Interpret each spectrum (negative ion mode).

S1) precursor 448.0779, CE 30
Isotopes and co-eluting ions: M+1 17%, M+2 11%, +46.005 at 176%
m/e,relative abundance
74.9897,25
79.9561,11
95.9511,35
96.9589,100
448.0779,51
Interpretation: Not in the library, but it fragments like 3-Methylthio-n-propyl glucosinolate (CSCCCC(=NOS(=O)(=O)O)SC1OC(CO)C(O)C(O)C1O) offset by +42.0470 = +C3H6. 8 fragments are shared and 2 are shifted. So [M-H]- of C14H27NO9S3. Elutes at 5.3 min.

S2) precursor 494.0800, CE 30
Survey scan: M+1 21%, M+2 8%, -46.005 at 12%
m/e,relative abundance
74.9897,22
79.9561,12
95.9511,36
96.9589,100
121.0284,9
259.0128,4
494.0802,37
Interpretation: Ion formula C18H24NO11S2-; adduct and structure open. (p = 0.98). Elutes at 5.4 min.

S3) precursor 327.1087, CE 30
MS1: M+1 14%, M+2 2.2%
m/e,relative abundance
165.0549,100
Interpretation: Ion C15H19O8-, likely [M-H]- of C15H20O8; structure open. (p = 1.00). Elutes at 5.4 min.

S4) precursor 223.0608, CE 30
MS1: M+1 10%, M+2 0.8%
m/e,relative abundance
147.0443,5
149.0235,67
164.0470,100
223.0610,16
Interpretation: Ion formula C11H11O5-; adduct and structure open. (p = 1.00). Elutes at 5.5 min.

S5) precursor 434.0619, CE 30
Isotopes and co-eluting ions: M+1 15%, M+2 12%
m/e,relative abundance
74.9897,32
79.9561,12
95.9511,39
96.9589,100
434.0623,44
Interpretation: Ion formula C13H24NO9S3-; adduct and structure open. (p = 0.99). Elutes at 5.5 min.

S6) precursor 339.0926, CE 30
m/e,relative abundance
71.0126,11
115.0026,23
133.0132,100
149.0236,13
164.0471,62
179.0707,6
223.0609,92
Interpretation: Ion formula C12H19O11-; adduct and structure open. Another ion of the same compound would help confirm this. (p = 0.91). Elutes at 5.6 min.

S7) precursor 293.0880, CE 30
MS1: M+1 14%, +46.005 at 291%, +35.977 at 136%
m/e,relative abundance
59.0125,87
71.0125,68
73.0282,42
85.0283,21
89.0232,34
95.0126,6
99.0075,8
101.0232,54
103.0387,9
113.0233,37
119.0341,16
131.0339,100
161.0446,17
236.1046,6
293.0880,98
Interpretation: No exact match. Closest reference: Dihydrocatalpol, OCC1OC(OC2OCCC3C(O)C4OC4(CO)C23)C(O)C(O)C1O ([M-H]- 363.1297), shifted by -70.0419 (-C4H6O). (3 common, 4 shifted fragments) Ion C11H17O9-, neutral C11H18O9. The link is tentative. Elutes at 5.6 min.

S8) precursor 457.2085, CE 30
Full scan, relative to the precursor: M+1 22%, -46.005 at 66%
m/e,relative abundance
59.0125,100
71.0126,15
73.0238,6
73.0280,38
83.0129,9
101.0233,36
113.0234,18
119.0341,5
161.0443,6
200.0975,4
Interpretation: Level 3: related to the [M-H]- ion of a known compound, CC(=CCC(COC1OC(CO)C(O)C(O)C1O)C(C)C(=O)O)CC1CC(C)C(=O)O1, with +C (+12.0000 Da). 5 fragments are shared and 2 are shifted. So [M-H]- of C22H34O10. The link is tentative. Elutes at 5.7 min.

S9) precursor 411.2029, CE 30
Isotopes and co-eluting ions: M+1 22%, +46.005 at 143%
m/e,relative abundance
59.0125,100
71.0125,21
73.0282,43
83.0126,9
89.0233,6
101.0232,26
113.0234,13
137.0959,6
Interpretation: Ion C21H31O8-, likely [M-H]- of C21H32O8; structure open. (p = 0.97). Elutes at 5.7 min.
Ranked candidates for C21H32O8 [M-H]-: 0.29 CC(=O)OCC1OC(OC(C)C=CC2C(C)=CC(=O)CC2(C)C)C(O)C(O)C1O; 0.03 CC(=O)OC1C(OC(C)C=CC2C(C)=CC(=O)CC2(C)C)OC(CO)C(O)C1O (in silico); 0.68 other

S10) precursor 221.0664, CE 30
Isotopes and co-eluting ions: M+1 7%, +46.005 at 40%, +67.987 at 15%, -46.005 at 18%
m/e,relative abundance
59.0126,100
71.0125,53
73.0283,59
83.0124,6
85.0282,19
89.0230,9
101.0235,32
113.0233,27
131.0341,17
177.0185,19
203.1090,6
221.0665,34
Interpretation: Ion formula C8H13O7-; adduct and structure open. (p = 1.00). Elutes at 5.7 min.

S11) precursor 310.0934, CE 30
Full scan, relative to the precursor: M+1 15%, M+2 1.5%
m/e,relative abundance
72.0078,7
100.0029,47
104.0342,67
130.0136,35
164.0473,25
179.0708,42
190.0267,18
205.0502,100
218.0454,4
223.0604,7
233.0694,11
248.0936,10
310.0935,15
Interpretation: Ion formula C14H16NO7-; adduct and structure open. (p = 1.00). Elutes at 5.9 min.

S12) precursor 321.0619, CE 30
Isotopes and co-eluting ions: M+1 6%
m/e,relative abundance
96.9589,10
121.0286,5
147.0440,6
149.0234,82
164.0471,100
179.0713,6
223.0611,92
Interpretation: Ion C15H13O8-, likely [M-H]- of C15H14O8; structure open. (p = 0.98). Elutes at 6.0 min.
Ranked candidates: 0.15 Sinapoyl malate, COc1cc(C=CC(=O)OC(CC(=O)O)C(=O)O)cc(OC)c1O as [M-H-H2O]-; 0.15 COc1cc(C=CC(=O)O)cc(OC)c1OC(=O)C=CC(=O)O as [M-H]- (in silico); 0.70 other

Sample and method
Sample origin: Arabidopsis thaliana
Mass spectrometer: Thermo Q Exactive HF hybrid Orbitrap
Material: plant tissue
Method: HILIC amide, negative mode
Dataset: Arabidopsis Nit1 knockout metabolomics
